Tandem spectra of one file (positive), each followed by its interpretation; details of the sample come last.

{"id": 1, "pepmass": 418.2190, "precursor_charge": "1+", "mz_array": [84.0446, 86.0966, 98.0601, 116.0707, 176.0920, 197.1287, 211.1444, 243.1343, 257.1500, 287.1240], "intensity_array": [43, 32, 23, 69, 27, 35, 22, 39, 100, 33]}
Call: Fragments: 287.1240 C12H19N2O6+, 257.1500 C12H21N2O4+, 243.1343 C11H19N2O4+, 197.1287 C10H17N2O2+, 116.0707 C5H10NO2+, 84.0446 C4H6NO+. Ion C18H32N3O8+, likely [M+H]+ of C18H31N3O8; structure open. RT 215 s.

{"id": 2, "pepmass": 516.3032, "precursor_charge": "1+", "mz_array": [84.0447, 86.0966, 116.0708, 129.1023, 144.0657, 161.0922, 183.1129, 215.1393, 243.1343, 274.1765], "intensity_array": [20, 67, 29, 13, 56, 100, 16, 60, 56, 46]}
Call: Assigned ions: 274.1765 C12H24N3O4+, 243.1343 C11H19N2O4+, 215.1393 C10H19N2O3+, 161.0922 C6H13N2O3+, 144.0657 C6H10NO3+, 86.0966 C5H12N+. Ion C23H42N5O8+, likely [M+H]+ of C23H41N5O8; structure open. RT 216 s.

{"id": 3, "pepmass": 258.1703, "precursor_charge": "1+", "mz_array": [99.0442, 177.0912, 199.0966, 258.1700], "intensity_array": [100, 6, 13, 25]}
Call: Assigned ions: 199.0966 C10H15O4+, 177.0912 C11H13O2+, 99.0442 C5H7O2+. Composition C13H24NO4+; not identified further. RT 216 s.

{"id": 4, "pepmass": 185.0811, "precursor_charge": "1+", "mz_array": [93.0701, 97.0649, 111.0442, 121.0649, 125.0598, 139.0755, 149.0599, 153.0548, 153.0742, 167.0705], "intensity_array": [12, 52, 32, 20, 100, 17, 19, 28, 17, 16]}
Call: Main product ions: 125.0598 C7H9O2+, 97.0649 C6H9O+. Composition C9H13O4+; not identified further. RT 217 s.

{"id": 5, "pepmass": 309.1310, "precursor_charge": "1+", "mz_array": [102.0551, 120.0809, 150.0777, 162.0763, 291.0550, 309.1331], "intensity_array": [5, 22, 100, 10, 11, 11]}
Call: Main product ions: 162.0763 C6H12NO4+, 150.0777 C6H8N5+, 120.0809 C8H10N+, 102.0551 C4H8NO2+. Ion C12H17N6O4+, likely [M+H]+ of C12H16N6O4; structure open. Likely class: Purine nucleosides. RT 218 s.
Possible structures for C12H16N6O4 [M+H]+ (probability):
CNC(=O)C1OC(n2cnc3c(NC)ncnc32)C(O)C1O (0.26)
other (0.74)

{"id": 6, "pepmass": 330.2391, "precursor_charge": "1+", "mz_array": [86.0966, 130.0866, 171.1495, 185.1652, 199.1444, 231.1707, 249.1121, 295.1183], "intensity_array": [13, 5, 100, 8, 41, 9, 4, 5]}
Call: Main product ions: 231.1707 C11H23N2O3+, 199.1444 C10H19N2O2+, 171.1495 C9H19N2O+, 86.0966 C5H12N+. Ion C16H32N3O4+, likely [M+H]+ of C16H31N3O4; structure open. RT 218 s.
Possible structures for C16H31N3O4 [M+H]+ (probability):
Val-Val-Ile, CCC(C)C(NC(=O)C(NC(=O)C(N)C(C)C)C(C)C)C(=O)O (0.25)
Val-Val-Leu, CC(C)CC(NC(=O)C(NC(=O)C(N)C(C)C)C(C)C)C(=O)O (0.16)
other (0.59)

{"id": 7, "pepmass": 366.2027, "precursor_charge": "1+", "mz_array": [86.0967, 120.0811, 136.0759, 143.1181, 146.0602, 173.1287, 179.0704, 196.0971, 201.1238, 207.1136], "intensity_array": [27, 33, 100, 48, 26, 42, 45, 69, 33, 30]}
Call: Ion C18H28N3O5+, likely [M+H]+ of C18H27N3O5; structure open. RT 219 s.

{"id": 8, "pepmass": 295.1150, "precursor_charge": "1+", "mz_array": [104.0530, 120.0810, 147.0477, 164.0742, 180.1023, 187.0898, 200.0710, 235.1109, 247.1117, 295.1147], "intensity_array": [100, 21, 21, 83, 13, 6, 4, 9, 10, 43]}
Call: Main product ions: 164.0742 C6H14NO2S+, 120.0810 C8H10N+, 104.0530 C4H10NS+. Ion C11H23N2O3S2+, likely [M+H]+ of C11H22N2O3S2; structure open. Likely class: Carboxylic acids and derivatives. RT 220 s.
Possible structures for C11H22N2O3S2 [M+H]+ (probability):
COC(=O)C(CCSC)NC(=O)C(N)CCSC (in silico) (0.19)
other (0.81)

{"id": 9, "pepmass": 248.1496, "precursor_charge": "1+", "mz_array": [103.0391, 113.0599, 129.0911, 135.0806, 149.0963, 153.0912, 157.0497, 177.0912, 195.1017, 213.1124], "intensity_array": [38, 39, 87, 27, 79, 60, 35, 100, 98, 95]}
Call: Peaks explained: 213.1124 C11H17O4+, 195.1017 C11H15O3+, 177.0912 C11H13O2+. Ion C11H22NO5+, likely [M+NH4]+ of C11H18O5; structure open. RT 221 s.

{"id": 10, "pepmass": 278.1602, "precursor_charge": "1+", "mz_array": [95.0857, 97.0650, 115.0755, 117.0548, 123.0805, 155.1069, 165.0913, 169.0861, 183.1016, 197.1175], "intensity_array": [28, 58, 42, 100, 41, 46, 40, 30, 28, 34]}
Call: Ion C12H24NO6+, likely [M+NH4]+ of C12H20O6; structure open. RT 222 s.

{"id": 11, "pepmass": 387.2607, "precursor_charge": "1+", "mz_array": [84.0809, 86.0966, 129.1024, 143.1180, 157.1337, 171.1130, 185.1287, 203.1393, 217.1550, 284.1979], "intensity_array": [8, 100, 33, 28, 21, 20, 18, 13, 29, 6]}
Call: Peaks explained: 217.1550 C10H21N2O3+, 129.1024 C6H13N2O+, 86.0966 C5H12N+. Ion C18H35N4O5+, likely [M+H]+ of C18H34N4O5; structure open. RT 224 s.

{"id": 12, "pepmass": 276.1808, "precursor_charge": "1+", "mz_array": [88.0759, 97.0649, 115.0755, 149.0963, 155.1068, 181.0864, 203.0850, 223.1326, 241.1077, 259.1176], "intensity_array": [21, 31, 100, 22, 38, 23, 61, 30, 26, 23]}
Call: Fragment formulas: 155.1068 C9H15O2+, 115.0755 C6H11O2+. Composition C13H26NO5+; not identified further. RT 225 s.

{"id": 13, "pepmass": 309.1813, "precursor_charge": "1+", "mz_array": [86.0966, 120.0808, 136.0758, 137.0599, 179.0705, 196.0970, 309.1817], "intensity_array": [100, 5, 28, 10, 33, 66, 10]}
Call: Peaks explained: 196.0970 C10H14NO3+, 179.0705 C10H11O3+, 136.0758 C8H10NO+, 86.0966 C5H12N+. Level 3: related to the [M+H]+ ion of Ile-Tyr, CCC(C)C(N)C(=O)NC(Cc1ccc(O)cc1)C(=O)O, with +CH2 (+14.0157 Da). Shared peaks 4, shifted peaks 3. That gives C16H24N2O4 ([M+H]+). Probably one more CH2 (methylated form or homolog); the site is not known. The formula is firmer than the structure. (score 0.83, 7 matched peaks). RT 227 s.

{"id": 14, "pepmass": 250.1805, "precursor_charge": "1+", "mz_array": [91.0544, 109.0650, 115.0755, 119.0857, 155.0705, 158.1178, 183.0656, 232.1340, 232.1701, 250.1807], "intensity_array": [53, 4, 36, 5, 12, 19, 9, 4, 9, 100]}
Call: Main product ions: 158.1178 C8H16NO2+, 115.0755 C6H11O2+, 91.0544 C7H7+. Ion C15H24NO2+, likely [M]+ of C15H24NO2; structure open. RT 227 s.
Possible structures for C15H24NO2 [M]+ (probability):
COC(=O)CCCC[N+](C)(C)Cc1ccccc1 (in silico) (0.08)
C[N+](C)(CCCCCC(=O)O)Cc1ccccc1 (in silico) (0.03)
benzyl-dimethyl-(3-propanoyloxypropyl)azanium, CCC(=O)OCCC[N+](C)(C)Cc1ccccc1 (0.03)
other (0.86)

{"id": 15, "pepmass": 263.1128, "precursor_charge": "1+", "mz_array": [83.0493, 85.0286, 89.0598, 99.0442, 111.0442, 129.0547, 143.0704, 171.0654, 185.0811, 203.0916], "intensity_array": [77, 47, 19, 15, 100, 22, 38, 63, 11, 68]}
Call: Main product ions: 203.0916 C9H15O5+, 171.0654 C8H11O4+, 143.0704 C7H11O3+, 111.0442 C6H7O2+, 85.0286 C4H5O2+, 83.0493 C5H7O+. Ion C11H19O7+, likely [M+H]+ of C11H18O7; structure open. RT 230 s.

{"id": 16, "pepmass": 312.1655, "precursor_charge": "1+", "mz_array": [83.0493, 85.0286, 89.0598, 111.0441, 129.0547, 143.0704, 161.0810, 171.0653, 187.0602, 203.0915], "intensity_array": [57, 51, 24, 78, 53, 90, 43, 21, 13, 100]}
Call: Peaks explained: 203.0915 C9H15O5+, 143.0704 C7H11O3+, 111.0441 C6H7O2+. Ion C12H26NO8+, likely [M+NH4]+ of C12H22O8; structure open. RT 230 s.

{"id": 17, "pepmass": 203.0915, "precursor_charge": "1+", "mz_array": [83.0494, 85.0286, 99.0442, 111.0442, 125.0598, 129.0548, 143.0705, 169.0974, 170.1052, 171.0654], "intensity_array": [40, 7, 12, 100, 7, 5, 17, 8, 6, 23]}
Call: Composition C9H15O5+; not identified further. Co-elutes with scan 15, which gives this ion as a fragment: possibly formed in the source. RT 231 s.

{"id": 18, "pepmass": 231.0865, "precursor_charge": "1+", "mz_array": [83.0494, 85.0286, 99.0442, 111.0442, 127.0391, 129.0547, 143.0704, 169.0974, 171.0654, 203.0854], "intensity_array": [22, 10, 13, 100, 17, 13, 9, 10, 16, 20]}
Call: Fragments: 111.0442 C6H7O2+, 83.0494 C5H7O+. Composition C10H15O6+; not identified further. RT 231 s.

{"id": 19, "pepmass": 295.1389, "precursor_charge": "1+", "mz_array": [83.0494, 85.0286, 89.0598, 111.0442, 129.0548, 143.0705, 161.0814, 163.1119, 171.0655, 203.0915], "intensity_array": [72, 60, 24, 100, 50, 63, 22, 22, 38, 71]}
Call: Fragments: 203.0915 C9H15O5+, 143.0705 C7H11O3+, 111.0442 C6H7O2+, 83.0494 C5H7O+. Ion C12H23O8+, likely [M+H]+ of C12H22O8; structure open. RT 232 s.

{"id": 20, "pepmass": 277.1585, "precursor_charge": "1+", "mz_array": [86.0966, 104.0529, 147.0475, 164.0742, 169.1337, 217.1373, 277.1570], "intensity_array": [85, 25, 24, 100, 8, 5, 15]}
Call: Peaks explained: 164.0742 C6H14NO2S+, 86.0966 C5H12N+. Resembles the [M+H]+ spectrum of Leu-met (CSCCC(NC(=O)C(N)CC(C)C)C(=O)O, m/z 263.1424); the precursor differs by +CH2. (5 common, 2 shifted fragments) That gives C12H24N2O3S ([M+H]+). Treat the relationship as a lead only. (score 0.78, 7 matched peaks). RT 232 s.

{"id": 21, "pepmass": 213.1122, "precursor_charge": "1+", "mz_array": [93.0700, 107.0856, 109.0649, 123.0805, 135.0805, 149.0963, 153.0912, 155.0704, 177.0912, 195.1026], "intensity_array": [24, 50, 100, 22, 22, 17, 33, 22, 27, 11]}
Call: Composition C11H17O4+; not identified further. RT 233 s.

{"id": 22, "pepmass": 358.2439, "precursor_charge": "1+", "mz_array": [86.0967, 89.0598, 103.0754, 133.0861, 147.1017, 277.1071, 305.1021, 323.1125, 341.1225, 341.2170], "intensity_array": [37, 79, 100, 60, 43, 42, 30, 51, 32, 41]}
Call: Fragment formulas: 341.2170 C15H33O8+, 147.1017 C7H15O3+, 103.0754 C5H11O2+, 89.0598 C4H9O2+. Composition C15H36NO8+; not identified further. RT 233 s.

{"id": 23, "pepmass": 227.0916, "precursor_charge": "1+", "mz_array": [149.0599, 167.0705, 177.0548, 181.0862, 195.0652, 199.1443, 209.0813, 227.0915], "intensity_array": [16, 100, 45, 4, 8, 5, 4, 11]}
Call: Assigned ions: 177.0548 C10H9O3+, 167.0705 C9H11O3+. Level 3: related to the [M+H]+ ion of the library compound, COCC(=O)c1c(O)cc(O)cc1O, with +C2H4 (+28.0313 Da). (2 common, 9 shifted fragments) So [M+H]+ of C11H14O5. The scaffold is a hypothesis. RT 234 s.

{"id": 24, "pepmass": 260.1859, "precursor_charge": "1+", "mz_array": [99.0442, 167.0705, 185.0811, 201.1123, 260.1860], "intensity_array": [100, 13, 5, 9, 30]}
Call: Assigned ions: 201.1123 C10H17O4+, 99.0442 C5H7O2+. Composition C13H26NO4+; not identified further. RT 235 s.
Possible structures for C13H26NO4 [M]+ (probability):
[4-carboxy-3-(3-methylbutanoyloxy)butyl]-trimethylazanium, CC(C)CC(=O)OC(CC[N+](C)(C)C)CC(=O)O (0.08)
(4-carboxy-3-pentanoyloxybutyl)-trimethylazanium, CCCCC(=O)OC(CC[N+](C)(C)C)CC(=O)O (0.05)
other (0.87)

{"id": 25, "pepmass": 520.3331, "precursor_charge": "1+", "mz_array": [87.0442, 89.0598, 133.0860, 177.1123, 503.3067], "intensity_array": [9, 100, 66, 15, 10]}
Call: Neutral losses: H3N (ammonia) to 503.3067. [M+NH4]+, C22H46O12, C(CO)OCCOCCOCCOCCOCCOCCOCCOCCOCCOCCO, undecaethylene glycol [level 2]. Compound class: Organic oxygen compounds / Organooxygen compounds. RT 240 s.

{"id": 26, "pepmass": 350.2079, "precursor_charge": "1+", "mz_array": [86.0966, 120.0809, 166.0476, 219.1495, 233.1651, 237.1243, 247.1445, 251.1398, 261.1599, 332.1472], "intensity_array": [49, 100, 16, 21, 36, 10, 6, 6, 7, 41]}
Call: Main product ions: 261.1599 C15H21N2O2+, 237.1243 C12H17N2O3+, 233.1651 C14H21N2O+, 219.1495 C13H19N2O+, 120.0809 C8H10N+, 86.0966 C5H12N+. Ion C18H28N3O4+, likely [M+H]+ of C18H27N3O4; structure open. RT 240 s.
Possible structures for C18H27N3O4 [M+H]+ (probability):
Leu-Phe-Ala, CC(C)CC(N)C(=O)NC(Cc1ccccc1)C(=O)NC(C)C(=O)O (0.06)
Phe-Leu-Ala, CC(C)CC(NC(=O)C(N)Cc1ccccc1)C(=O)NC(C)C(=O)O (0.04)
other (0.90)

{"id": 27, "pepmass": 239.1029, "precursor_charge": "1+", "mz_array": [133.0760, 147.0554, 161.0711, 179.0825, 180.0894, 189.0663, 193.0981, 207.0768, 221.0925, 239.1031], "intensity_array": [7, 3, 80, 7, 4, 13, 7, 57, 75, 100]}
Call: Assigned ions: 221.0925 C11H13N2O3+, 161.0711 C9H9N2O+. Ion C11H15N2O4+, likely [M+H]+ of C11H14N2O4; structure open. RT 241 s.
Possible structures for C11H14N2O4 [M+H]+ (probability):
3-[5-(3-methoxy-3-oxopropyl)pyrazin-2-yl]propanoic acid, COC(=O)CCc1cnc(CCC(=O)O)cn1 (0.18)
other (0.82)

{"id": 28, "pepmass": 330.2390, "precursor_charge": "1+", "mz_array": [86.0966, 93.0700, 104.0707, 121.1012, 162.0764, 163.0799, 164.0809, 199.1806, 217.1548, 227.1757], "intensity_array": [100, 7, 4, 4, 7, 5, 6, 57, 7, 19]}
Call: Main product ions: 227.1757 C12H23N2O2+, 217.1548 C10H21N2O3+, 199.1806 C11H23N2O+, 162.0764 C6H12NO4+, 93.0700 C7H9+, 86.0966 C5H12N+. Ion C16H32N3O4+, likely [M+H]+ of C16H31N3O4; structure open. RT 242 s.

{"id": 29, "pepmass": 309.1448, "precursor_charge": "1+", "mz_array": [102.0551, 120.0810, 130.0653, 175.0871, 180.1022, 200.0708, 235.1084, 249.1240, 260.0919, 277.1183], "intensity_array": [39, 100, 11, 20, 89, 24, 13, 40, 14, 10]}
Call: Fragment formulas: 249.1240 C13H17N2O3+, 180.1022 C10H14NO2+, 120.0810 C8H10N+. Ion C15H21N2O5+, likely [M+H]+ of C15H20N2O5; structure open. Likely class: Carboxylic acids and derivatives. RT 243 s.
Possible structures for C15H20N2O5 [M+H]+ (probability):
COC(=O)CC(N)C(=O)NC(Cc1ccccc1)C(=O)OC (0.49)
other (0.51)

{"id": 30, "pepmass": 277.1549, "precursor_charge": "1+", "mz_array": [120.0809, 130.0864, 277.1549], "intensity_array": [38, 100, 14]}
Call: Main product ions: 130.0864 C6H12NO2+, 120.0809 C8H10N+. Ion C15H21N2O3+, likely [M+H]+ of C15H20N2O3; structure open. Likely class: Carboxylic acids and derivatives. RT 243 s.
Possible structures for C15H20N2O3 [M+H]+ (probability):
COC(=O)C1CCCN1C(=O)C(N)Cc1ccccc1 (in silico) (0.15)
COC(=O)NC(C(=O)N1CCc2ccccc21)C(C)C (0.04)
other (0.81)

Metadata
Species: Pseudo-nitzschia cuspidata
MS platform: Q Exactive
Method: Q Exactive
Treatment: jasmonic acid
Study: 220420 PcuspJA EnvMetabOrbi
Accession: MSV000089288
